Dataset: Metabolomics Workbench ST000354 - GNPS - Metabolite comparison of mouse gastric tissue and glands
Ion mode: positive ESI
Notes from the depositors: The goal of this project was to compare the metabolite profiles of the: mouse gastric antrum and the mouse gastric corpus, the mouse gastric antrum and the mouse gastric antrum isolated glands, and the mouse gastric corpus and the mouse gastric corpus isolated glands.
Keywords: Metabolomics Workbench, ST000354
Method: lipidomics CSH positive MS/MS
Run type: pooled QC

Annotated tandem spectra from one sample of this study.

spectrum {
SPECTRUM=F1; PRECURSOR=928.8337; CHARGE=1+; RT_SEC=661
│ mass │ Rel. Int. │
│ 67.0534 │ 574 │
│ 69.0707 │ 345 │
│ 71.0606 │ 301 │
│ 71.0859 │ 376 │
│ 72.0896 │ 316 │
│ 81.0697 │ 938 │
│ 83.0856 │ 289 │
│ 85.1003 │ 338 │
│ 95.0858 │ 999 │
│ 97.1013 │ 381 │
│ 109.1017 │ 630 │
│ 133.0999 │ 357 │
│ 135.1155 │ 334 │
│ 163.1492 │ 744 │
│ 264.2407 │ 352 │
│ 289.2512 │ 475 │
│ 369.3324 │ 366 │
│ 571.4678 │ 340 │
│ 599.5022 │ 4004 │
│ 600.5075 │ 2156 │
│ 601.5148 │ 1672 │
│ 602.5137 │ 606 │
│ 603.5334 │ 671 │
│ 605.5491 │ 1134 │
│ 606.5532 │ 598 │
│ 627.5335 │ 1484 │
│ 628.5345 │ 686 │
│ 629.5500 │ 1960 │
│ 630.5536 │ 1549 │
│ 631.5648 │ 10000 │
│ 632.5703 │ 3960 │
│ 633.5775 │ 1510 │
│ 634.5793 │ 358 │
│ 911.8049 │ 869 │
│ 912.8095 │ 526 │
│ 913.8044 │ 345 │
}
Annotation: Fragment formulas: 631.5648 C41H75O4+, 599.5022 C39H67O4+. triacylglycerol; TG 56:4; C59H106O6; [M+NH4]+.

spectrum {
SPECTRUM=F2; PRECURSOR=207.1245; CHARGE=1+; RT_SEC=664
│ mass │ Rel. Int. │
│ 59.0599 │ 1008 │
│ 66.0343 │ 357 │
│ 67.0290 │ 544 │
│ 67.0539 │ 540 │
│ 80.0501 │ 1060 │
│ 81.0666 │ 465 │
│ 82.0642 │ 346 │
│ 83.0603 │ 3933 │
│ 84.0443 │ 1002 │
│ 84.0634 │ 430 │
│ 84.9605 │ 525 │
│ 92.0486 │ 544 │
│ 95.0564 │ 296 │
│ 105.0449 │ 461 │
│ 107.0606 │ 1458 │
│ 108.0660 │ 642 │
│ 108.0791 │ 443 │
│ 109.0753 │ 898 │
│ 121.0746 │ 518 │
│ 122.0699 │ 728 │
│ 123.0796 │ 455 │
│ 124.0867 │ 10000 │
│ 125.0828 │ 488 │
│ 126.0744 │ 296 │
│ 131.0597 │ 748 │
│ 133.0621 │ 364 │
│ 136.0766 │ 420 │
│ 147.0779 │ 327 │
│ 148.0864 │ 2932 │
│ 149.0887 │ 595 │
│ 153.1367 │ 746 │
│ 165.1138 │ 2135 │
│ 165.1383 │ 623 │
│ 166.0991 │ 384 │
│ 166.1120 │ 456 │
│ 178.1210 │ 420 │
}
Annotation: Assigned ions: 165.1138 C8H13N4+, 148.0864 C8H10N3+, 124.0867 C6H10N3+, 83.0603 C4H7N2+. Composition C10H15N4O+; not identified further. Confidence 0.91.

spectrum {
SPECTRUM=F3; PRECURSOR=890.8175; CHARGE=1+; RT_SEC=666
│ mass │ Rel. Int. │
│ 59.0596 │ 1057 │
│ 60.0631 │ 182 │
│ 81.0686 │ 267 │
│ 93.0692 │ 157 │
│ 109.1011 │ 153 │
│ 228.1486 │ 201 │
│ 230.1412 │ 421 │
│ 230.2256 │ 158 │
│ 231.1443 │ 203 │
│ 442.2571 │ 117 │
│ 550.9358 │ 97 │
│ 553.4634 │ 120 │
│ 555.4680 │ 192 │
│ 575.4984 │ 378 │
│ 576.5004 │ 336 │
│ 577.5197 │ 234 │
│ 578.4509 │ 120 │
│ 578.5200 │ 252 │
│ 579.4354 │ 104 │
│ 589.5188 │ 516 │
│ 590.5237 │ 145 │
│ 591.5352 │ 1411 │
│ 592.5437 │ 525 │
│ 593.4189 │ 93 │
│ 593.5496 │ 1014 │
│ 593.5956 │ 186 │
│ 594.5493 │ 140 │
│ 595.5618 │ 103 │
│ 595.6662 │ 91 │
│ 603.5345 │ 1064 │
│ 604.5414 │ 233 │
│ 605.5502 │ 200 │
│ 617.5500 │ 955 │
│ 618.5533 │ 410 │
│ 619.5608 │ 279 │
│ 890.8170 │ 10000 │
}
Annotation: [M+NH4]+ of TG 53:2, C56H104O6 (rule-based lipid annotation).
